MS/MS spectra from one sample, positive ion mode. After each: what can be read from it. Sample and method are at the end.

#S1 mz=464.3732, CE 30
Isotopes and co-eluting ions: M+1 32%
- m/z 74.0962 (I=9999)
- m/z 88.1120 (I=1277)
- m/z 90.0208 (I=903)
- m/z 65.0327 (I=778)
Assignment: Composition C28H50NO4+; not identified further. RT = 1567 s.
Fragment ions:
- 88.1120 = C5H14N+
- 74.0962 = C4H12N+

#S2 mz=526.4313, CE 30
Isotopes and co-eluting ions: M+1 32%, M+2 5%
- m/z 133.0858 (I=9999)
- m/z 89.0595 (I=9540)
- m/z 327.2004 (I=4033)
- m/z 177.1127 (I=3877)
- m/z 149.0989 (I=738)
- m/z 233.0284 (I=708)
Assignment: Likely formula C27H56O8 ([M+NH4]+, ion C27H60NO8+). Class: Organooxygen compounds. RT = 1570 s.
Fragment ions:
- 327.2004 = C14H31O8+ (loss of C13H29N)
Ranked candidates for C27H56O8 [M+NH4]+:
- CCCCCCCCCCCCCOCCOCCOCCOCCOCCOCCOCCO (19%)
- CCCCCCCCCCCC(C)OCCOCCOCCOCCOCCOCCOCCO (in silico) (10%)
- other (71%)

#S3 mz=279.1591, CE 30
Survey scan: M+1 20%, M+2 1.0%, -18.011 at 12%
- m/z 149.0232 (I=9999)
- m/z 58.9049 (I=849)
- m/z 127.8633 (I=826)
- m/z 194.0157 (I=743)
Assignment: Composition C16H23O4+; not identified further. Class: Benzene and substituted derivatives. RT = 1576 s.
Fragment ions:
- 149.0232 = C8H5O3+ (loss of C8H18O)
Ranked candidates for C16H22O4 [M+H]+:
- Dibutyl phthalate, CCCCOC(=O)c1ccccc1C(=O)OCCCC (26%)
- Octyl hydrogen phthalate, CCCCCCCCOC(=O)c1ccccc1C(=O)O (5%)
- Diisobutyl phthalate, CC(C)COC(=O)c1ccccc1C(=O)OCC(C)C (5%)
- other (64%)

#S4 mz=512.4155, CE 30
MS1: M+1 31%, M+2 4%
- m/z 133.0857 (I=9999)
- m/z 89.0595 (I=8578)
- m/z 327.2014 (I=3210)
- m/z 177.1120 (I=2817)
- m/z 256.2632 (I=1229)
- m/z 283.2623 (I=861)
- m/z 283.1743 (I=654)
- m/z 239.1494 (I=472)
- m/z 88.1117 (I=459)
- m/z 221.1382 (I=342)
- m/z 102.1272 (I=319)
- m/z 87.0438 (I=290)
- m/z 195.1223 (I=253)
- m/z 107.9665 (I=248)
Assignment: Likely formula C26H54O8 ([M+NH4]+, ion C26H58NO8+). RT = 1563 s.
Fragment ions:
- 327.2014 = C14H31O8+ (loss of C12H27N)
- 283.1743 = C12H27O7+
- 256.2632 = C16H34NO+
- 239.1494 = C10H23O6+
- 177.1120 = C8H17O4+
- 133.0857 = C6H13O3+
- 89.0595 = C4H9O2+
Ranked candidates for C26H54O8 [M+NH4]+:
- Dodecylheptaglycol, CCCCCCCCCCCCOCCOCCOCCOCCOCCOCCOCCO (30%)
- CCCCCCCCCCC(C)OCCOCCOCCOCCOCCOCCOCCO (in silico) (5%)
- other (65%)

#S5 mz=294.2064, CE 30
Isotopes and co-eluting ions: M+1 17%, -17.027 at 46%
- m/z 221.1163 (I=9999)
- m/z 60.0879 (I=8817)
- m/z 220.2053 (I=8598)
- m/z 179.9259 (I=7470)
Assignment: Composition C17H28NO3+; not identified further. RT = 1571 s.
Fragment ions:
- 221.1163 = C13H17O3+ (loss of C4H11N)
- 220.2053 = C15H26N+ (loss of C2H2O3)

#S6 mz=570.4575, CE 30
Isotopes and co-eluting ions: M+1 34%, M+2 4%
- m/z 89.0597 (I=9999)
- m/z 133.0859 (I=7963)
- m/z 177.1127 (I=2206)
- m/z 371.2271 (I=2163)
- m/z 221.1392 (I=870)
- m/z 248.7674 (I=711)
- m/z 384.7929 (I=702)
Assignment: Likely formula C29H60O9 ([M+NH4]+, ion C29H64NO9+). RT = 1570 s.
Fragment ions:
- 371.2271 = C16H35O9+ (loss of C13H29N)
- 177.1127 = C8H17O4+
- 133.0859 = C6H13O3+
- 89.0597 = C4H9O2+
Ranked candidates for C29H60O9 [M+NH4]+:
- CCCCCCCCCCCC(C)OCCOCCOCCOCCOCCOCCOCCOCCO (26%)
- CCCCCCCCCCCCCOCCOCCOCCOCCOCCOCCOCCOCCO (14%)
- CCCCCCCCCCC(CC)OCCOCCOCCOCCOCCOCCOCCOCCO (in silico) (4%)
- CCCCCCC(CCCCCC)OCCOCCOCCOCCOCCOCCOCCOCCO (in silico) (3%)
- other (53%)

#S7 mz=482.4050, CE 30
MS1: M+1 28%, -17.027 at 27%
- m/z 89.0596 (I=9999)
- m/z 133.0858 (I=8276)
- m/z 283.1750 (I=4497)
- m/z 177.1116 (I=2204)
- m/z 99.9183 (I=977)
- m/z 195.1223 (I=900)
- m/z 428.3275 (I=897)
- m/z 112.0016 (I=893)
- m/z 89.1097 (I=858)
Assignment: Likely formula C25H52O7 ([M+NH4]+, ion C25H56NO7+). Class: Organooxygen compounds. RT = 1560 s.
Fragment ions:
- 283.1750 = C12H27O7+ (loss of C13H29N)
- 195.1223 = C8H19O5+
Ranked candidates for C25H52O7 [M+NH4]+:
- CCCCCCCCCCCCCOCCOCCOCCOCCOCCOCCO (28%)
- CCCCCCCCCCCC(C)OCCOCCOCCOCCOCCOCCO (in silico) (6%)
- other (66%)

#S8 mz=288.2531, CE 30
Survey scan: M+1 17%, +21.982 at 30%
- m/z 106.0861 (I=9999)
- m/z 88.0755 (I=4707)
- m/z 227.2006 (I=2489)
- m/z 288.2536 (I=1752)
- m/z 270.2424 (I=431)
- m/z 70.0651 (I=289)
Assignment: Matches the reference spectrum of Lauryl diethanolamide. Formula C16H33NO3, ion [M+H]+, structure CCCCCCCCCCCC(=O)N(CCO)CCO. Chain, branch and double-bond positions are not determined. Belongs to Lipids and lipid-like molecules > Fatty Acyls. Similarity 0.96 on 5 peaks. RT = 1559 s.
Fragment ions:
- 288.2536 = precursor
- 270.2424 = C16H32NO2+ (loss of H2O)
- 227.2006 = C14H27O2+ (loss of C2H7NO)
- 106.0861 = C4H12NO2+ (loss of C12H22O)
- 88.0755 = C4H10NO+
- 70.0651 = C4H8N+

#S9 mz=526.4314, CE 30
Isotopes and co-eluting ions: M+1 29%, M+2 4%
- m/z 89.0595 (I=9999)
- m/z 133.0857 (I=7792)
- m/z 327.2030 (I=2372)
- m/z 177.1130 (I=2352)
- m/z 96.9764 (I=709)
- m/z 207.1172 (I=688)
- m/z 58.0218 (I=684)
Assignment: Likely formula C27H56O8 ([M+NH4]+, ion C27H60NO8+). Class: Organooxygen compounds. RT = 1576 s.
Ranked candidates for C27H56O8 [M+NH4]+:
- CCCCCCCCCCCCCOCCOCCOCCOCCOCCOCCOCCO (19%)
- CCCCCCCCCCCC(C)OCCOCCOCCOCCOCCOCCOCCO (in silico) (10%)
- other (71%)

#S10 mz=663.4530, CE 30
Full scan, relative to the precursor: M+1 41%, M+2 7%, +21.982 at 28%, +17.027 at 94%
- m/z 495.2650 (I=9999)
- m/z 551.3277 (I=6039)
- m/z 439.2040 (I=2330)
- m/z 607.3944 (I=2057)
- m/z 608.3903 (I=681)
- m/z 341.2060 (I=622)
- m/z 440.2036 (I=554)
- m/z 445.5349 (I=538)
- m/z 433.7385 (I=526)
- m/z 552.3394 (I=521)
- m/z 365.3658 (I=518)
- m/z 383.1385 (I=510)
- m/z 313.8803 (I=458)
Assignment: Neutral formula C42H63O4P ([M+H]+); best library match Tris(2,4-di-tert-butylphenyl)phosphate, SMILES CC(C)(C)c1ccc(OP(=O)(Oc2ccc(C(C)(C)C)cc2C(C)(C)C)Oc2ccc(C(C)(C)C)cc2C(C)(C)C)c(C(C)(C)C)c1. (Organic acids and derivatives > Organic phosphoric acids and derivatives). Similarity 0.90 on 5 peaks. RT = 1560 s.
Fragment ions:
- 551.3277 = C34H48O4P+ (loss of C8H16)
- 495.2650 = C30H40O4P+ (loss of C12H24)

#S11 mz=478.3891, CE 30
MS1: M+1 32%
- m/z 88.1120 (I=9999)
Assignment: Composition C29H52NO4+; not identified further. Class: Steroids and steroid derivatives. RT = 1576 s.
Fragment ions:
- 88.1120 = C5H14N+

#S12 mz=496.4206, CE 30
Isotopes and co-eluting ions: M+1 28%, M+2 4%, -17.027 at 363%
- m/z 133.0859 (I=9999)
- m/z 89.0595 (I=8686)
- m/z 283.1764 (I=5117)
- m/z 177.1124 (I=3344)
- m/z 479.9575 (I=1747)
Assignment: Likely formula C26H54O7 ([M+NH4]+, ion C26H58NO7+). Class: Organooxygen compounds. RT = 1563 s.
Ranked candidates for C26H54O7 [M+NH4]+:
- 3,6,9,12,15,18-Hexaoxadotriacontan-1-ol, CCCCCCCCCCCCCCOCCOCCOCCOCCOCCOCCO (30%)
- CCCCCCCCCCCCC(C)OCCOCCOCCOCCOCCOCCO (in silico) (7%)
- other (63%)

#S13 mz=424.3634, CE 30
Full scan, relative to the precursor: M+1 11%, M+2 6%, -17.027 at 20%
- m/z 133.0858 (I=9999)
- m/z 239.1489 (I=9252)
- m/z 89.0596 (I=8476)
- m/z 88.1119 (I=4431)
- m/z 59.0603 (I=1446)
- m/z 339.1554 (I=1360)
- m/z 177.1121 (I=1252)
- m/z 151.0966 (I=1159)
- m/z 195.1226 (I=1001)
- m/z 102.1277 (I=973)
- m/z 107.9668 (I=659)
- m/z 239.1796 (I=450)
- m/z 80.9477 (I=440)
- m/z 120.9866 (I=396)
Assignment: Composition C22H50NO6+; not identified further. Class: Organooxygen compounds. RT = 1573 s.
Fragment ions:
- 239.1489 = C10H23O6+ (loss of C12H27N)
- 195.1226 = C8H19O5+
- 151.0966 = C6H15O4+

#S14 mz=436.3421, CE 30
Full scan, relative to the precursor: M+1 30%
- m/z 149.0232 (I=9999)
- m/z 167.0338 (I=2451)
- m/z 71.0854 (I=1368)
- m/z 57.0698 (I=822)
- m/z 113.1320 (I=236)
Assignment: Likely formula C26H42O4 ([M+NH4]+, ion C26H46NO4+). Class: Benzene and substituted derivatives. RT = 1572 s.
Fragment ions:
- 167.0338 = C8H7O4+
- 149.0232 = C8H5O3+
- 71.0854 = C5H11+
- 57.0698 = C4H9+

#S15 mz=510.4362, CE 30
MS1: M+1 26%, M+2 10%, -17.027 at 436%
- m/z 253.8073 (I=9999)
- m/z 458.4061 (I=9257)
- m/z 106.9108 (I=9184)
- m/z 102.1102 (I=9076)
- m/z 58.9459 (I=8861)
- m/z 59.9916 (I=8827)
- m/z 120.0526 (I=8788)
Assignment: No annotation. RT = 1564 s

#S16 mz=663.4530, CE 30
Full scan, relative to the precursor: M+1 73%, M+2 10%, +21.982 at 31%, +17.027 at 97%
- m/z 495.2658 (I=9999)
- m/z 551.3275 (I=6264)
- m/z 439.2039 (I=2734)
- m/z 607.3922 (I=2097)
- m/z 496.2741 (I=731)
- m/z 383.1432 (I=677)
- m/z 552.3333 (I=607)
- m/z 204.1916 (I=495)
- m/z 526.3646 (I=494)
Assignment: [M+H]+, C42H63O4P, CC(C)(C)c1ccc(OP(=O)(Oc2ccc(C(C)(C)C)cc2C(C)(C)C)Oc2ccc(C(C)(C)C)cc2C(C)(C)C)c(C(C)(C)C)c1, Tris(2,4-di-tert-butylphenyl)phosphate [level 2]. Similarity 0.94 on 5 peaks. RT = 1566 s.
Fragment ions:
- 551.3275 = C34H48O4P+ (loss of C8H16)
- 495.2658 = C30H40O4P+ (loss of C12H24)

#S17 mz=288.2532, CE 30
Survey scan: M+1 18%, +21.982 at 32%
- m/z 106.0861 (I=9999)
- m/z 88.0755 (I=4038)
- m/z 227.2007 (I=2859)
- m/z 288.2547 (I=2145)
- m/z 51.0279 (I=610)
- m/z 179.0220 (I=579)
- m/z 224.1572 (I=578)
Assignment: [M+H]+ of C16H33NO3: Lauryl diethanolamide, CCCCCCCCCCCC(=O)N(CCO)CCO, or an isomer much like it. Class: Fatty Acyls. RT = 1564 s.
Fragment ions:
- 288.2547 = precursor
- 227.2007 = C14H27O2+ (loss of C2H7NO)
- 106.0861 = C4H12NO2+ (loss of C12H22O)
- 88.0755 = C4H10NO+
Ranked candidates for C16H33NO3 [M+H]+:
- Lauryl diethanolamide, CCCCCCCCCCCC(=O)N(CCO)CCO (16%)
- other (84%)

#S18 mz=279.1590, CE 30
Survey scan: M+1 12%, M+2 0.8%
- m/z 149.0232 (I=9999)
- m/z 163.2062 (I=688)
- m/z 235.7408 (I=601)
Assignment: Composition C16H23O4+; not identified further. RT = 1559 s.
Fragment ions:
- 149.0232 = C8H5O3+ (loss of C8H18O)
Ranked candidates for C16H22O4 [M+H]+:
- Dibutyl phthalate, CCCCOC(=O)c1ccccc1C(=O)OCCCC (26%)
- Diisobutyl phthalate, CC(C)COC(=O)c1ccccc1C(=O)OCC(C)C (5%)
- Octyl hydrogen phthalate, CCCCCCCCOC(=O)c1ccccc1C(=O)O (5%)
- MEHP, CCCCC(CC)COC(=O)c1ccccc1C(=O)O (3%)
- other (61%)

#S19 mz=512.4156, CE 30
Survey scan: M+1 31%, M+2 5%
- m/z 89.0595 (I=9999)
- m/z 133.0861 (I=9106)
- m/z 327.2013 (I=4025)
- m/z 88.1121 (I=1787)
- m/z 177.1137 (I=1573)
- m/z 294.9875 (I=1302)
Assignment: Likely formula C26H54O8 ([M+NH4]+, ion C26H58NO8+). Class: Organooxygen compounds. RT = 1574 s.
Fragment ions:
- 327.2013 = C14H31O8+ (loss of C12H27N)
- 177.1137 = C11H15NO+•
- 133.0861 = C6H13O3+
- 89.0595 = C4H9O2+
Ranked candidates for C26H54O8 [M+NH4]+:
- Dodecylheptaglycol, CCCCCCCCCCCCOCCOCCOCCOCCOCCOCCOCCO (30%)
- CCCCCCCCCCC(C)OCCOCCOCCOCCOCCOCCOCCO (in silico) (5%)
- other (65%)

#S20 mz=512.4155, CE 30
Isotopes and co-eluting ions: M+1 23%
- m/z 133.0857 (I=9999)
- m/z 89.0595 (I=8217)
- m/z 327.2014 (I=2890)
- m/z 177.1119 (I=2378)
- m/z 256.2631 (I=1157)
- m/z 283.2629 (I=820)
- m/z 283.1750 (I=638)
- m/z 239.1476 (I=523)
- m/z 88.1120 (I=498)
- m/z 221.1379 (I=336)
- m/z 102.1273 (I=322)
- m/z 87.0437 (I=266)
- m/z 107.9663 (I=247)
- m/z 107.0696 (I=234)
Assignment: Likely formula C26H54O8 ([M+NH4]+, ion C26H58NO8+). Class: Organooxygen compounds. RT = 1557 s.
Fragment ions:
- 327.2014 = C14H31O8+ (loss of C12H27N)
- 283.1750 = C12H27O7+
- 256.2631 = C16H34NO+
- 239.1476 = C10H23O6+
- 177.1119 = C8H17O4+
- 133.0857 = C6H13O3+
- 89.0595 = C4H9O2+
Ranked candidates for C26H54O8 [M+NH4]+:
- Dodecylheptaglycol, CCCCCCCCCCCCOCCOCCOCCOCCOCCOCCOCCO (30%)
- CCCCCCCCCCC(C)OCCOCCOCCOCCOCCOCCOCCO (in silico) (5%)
- other (65%)

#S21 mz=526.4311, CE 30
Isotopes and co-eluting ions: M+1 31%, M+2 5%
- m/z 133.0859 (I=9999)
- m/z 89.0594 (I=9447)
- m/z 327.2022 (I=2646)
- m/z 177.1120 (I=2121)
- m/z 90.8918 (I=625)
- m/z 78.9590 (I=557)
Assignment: Likely formula C27H56O8 ([M+NH4]+, ion C27H60NO8+). Class: Organooxygen compounds. RT = 1559 s.
Ranked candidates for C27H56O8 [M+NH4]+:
- CCCCCCCCCCCCCOCCOCCOCCOCCOCCOCCOCCO (19%)
- CCCCCCCCCCCC(C)OCCOCCOCCOCCOCCOCCOCCO (in silico) (10%)
- other (71%)

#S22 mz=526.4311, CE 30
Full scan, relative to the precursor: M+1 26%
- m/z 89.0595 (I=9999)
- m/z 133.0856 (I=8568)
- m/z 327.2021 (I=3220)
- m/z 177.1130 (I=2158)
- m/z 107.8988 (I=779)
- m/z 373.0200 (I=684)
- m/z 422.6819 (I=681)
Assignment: Likely formula C27H56O8 ([M+NH4]+, ion C27H60NO8+). Class: Organooxygen compounds. RT = 1564 s.
Ranked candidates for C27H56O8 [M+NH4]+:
- CCCCCCCCCCCCCOCCOCCOCCOCCOCCOCCOCCO (19%)
- CCCCCCCCCCCC(C)OCCOCCOCCOCCOCCOCCOCCO (in silico) (10%)
- other (71%)

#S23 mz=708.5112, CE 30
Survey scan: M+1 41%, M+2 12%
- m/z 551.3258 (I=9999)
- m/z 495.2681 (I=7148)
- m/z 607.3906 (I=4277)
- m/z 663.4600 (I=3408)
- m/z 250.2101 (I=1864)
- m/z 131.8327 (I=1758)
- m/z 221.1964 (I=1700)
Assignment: Not annotated. RT = 1564 s

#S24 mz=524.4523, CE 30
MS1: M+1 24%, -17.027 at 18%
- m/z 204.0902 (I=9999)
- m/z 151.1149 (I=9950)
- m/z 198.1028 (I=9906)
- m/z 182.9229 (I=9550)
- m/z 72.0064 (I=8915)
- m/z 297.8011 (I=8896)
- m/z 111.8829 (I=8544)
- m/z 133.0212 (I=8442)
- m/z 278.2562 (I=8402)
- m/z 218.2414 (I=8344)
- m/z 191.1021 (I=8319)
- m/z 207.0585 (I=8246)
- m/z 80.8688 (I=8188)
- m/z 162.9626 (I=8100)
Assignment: Not annotated. RT = 1575 s

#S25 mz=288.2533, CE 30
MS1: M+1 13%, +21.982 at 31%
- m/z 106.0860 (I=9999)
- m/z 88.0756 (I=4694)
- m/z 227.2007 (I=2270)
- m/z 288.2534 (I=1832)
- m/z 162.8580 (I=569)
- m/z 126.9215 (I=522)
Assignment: [M+H]+ of C16H33NO3: Lauryl diethanolamide, CCCCCCCCCCCC(=O)N(CCO)CCO, or an isomer much like it. Class: Fatty Acyls. RT = 1569 s.
Fragment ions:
- 288.2534 = precursor
- 227.2007 = C14H27O2+ (loss of C2H7NO)
- 106.0860 = C4H12NO2+ (loss of C12H22O)
- 88.0756 = C4H10NO+
Ranked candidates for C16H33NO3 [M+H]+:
- Lauryl diethanolamide, CCCCCCCCCCCC(=O)N(CCO)CCO (16%)
- other (84%)

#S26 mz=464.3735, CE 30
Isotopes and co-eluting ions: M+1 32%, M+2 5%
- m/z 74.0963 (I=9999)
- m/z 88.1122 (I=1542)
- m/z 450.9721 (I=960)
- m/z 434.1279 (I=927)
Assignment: Composition C28H50NO4+; not identified further. RT = 1572 s.
Fragment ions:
- 88.1122 = C5H14N+
- 74.0963 = C4H12N+

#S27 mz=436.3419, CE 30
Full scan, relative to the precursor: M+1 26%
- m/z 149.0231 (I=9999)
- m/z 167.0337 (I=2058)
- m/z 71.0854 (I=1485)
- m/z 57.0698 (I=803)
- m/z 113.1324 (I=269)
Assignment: Likely formula C26H42O4 ([M+NH4]+, ion C26H46NO4+). Class: Benzene and substituted derivatives. RT = 1566 s.
Fragment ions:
- 167.0337 = C8H7O4+
- 149.0231 = C8H5O3+
- 71.0854 = C5H11+
- 57.0698 = C4H9+

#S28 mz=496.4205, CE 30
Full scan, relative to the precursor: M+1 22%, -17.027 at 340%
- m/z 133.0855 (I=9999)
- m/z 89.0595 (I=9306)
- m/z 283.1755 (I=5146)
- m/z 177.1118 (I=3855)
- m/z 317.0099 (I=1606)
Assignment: Likely formula C26H54O7 ([M+NH4]+, ion C26H58NO7+). Class: Organooxygen compounds. RT = 1569 s.
Fragment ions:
- 283.1755 = C12H27O7+
Ranked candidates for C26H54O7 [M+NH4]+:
- 3,6,9,12,15,18-Hexaoxadotriacontan-1-ol, CCCCCCCCCCCCCCOCCOCCOCCOCCOCCOCCO (30%)
- CCCCCCCCCCCCC(C)OCCOCCOCCOCCOCCOCCO (in silico) (7%)
- other (63%)

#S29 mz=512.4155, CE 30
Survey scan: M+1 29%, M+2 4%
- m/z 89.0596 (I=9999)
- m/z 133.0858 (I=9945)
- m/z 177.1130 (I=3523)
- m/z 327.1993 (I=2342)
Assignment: Likely formula C26H54O8 ([M+NH4]+, ion C26H58NO8+). Class: Organooxygen compounds. RT = 1569 s.
Fragment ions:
- 133.0858 = C6H13O3+
- 89.0596 = C4H9O2+
Ranked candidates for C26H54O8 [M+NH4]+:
- Dodecylheptaglycol, CCCCCCCCCCCCOCCOCCOCCOCCOCCOCCOCCO (30%)
- CCCCCCCCCCC(C)OCCOCCOCCOCCOCCOCCOCCO (in silico) (5%)
- other (65%)

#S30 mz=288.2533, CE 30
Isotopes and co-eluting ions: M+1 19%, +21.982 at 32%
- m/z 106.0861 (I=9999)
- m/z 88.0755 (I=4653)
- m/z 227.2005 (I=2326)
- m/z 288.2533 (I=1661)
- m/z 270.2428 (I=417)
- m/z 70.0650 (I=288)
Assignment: [M+H]+, C16H33NO3, C(O)CN(CCO)C(=O)CCCCCCCCCCC, Lauryl diethanolamide [level 2] Chain isomers are possible. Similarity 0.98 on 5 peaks. RT = 1575 s.
Fragment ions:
- 288.2533 = precursor
- 270.2428 = C16H32NO2+ (loss of H2O)
- 227.2005 = C14H27O2+ (loss of C2H7NO)
- 106.0861 = C4H12NO2+ (loss of C12H22O)
- 88.0755 = C4H10NO+
- 70.0650 = C4H8N+

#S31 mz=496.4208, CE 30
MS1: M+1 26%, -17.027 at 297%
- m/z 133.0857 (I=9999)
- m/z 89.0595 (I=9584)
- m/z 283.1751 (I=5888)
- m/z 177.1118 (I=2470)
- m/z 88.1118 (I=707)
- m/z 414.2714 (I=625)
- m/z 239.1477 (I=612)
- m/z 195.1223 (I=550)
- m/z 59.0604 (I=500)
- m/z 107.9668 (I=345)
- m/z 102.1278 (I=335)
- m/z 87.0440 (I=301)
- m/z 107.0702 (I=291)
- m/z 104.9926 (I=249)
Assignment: Likely formula C26H54O7 ([M+NH4]+, ion C26H58NO7+). Class: Organooxygen compounds. RT = 1574 s.
Fragment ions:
- 283.1751 = C12H27O7+
- 239.1477 = C10H23O6+
- 195.1223 = C8H19O5+
Ranked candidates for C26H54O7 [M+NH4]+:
- 3,6,9,12,15,18-Hexaoxadotriacontan-1-ol, CCCCCCCCCCCCCCOCCOCCOCCOCCOCCOCCO (30%)
- CCCCCCCCCCCCC(C)OCCOCCOCCOCCOCCOCCO (in silico) (7%)
- other (63%)

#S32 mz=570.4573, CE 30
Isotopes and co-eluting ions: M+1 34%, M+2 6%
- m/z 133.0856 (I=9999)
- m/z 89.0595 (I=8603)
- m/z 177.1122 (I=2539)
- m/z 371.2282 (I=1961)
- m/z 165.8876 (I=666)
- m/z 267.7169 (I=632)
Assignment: Likely formula C29H60O9 ([M+NH4]+, ion C29H64NO9+). Class: Organooxygen compounds. RT = 1565 s.
Fragment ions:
- 177.1122 = C8H17O4+
- 133.0856 = C6H13O3+
- 89.0595 = C4H9O2+
Ranked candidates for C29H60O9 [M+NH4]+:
- CCCCCCCCCCCC(C)OCCOCCOCCOCCOCCOCCOCCOCCO (26%)
- CCCCCCCCCCCCCOCCOCCOCCOCCOCCOCCOCCOCCO (14%)
- CCCCCCCCCCC(CC)OCCOCCOCCOCCOCCOCCOCCOCCO (in silico) (4%)
- CCCCCCC(CCCCCC)OCCOCCOCCOCCOCCOCCOCCOCCO (in silico) (3%)
- other (53%)

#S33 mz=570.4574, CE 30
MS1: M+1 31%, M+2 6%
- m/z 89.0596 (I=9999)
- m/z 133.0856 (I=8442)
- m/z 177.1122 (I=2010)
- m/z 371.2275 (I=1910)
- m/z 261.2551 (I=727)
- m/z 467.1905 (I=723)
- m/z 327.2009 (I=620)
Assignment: Likely formula C29H60O9 ([M+NH4]+, ion C29H64NO9+). Class: Organooxygen compounds. RT = 1560 s.
Fragment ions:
- 371.2275 = C16H35O9+ (loss of C13H29N)
- 327.2009 = C14H31O8+
- 177.1122 = C8H17O4+
- 133.0856 = C6H13O3+
- 89.0596 = C4H9O2+
Ranked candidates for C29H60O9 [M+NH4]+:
- CCCCCCCCCCCC(C)OCCOCCOCCOCCOCCOCCOCCOCCO (26%)
- CCCCCCCCCCCCCOCCOCCOCCOCCOCCOCCOCCOCCO (14%)
- CCCCCCCCCCC(CC)OCCOCCOCCOCCOCCOCCOCCOCCO (in silico) (4%)
- CCCCCCC(CCCCCC)OCCOCCOCCOCCOCCOCCOCCOCCO (in silico) (3%)
- other (53%)

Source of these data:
Organism: Caenorhabditis elegans
Instrument: Thermo Orbitrap ID-X Tribrid
Material: whole worms (day 1 adults)
Genotype: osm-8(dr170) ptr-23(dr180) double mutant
Time: day 1 adult
Medium: NGM plates with OP50, 51 mM NaCl
Method: positive mode lipidomics, C18
Sample: sample source: C.Elegans tissue
Data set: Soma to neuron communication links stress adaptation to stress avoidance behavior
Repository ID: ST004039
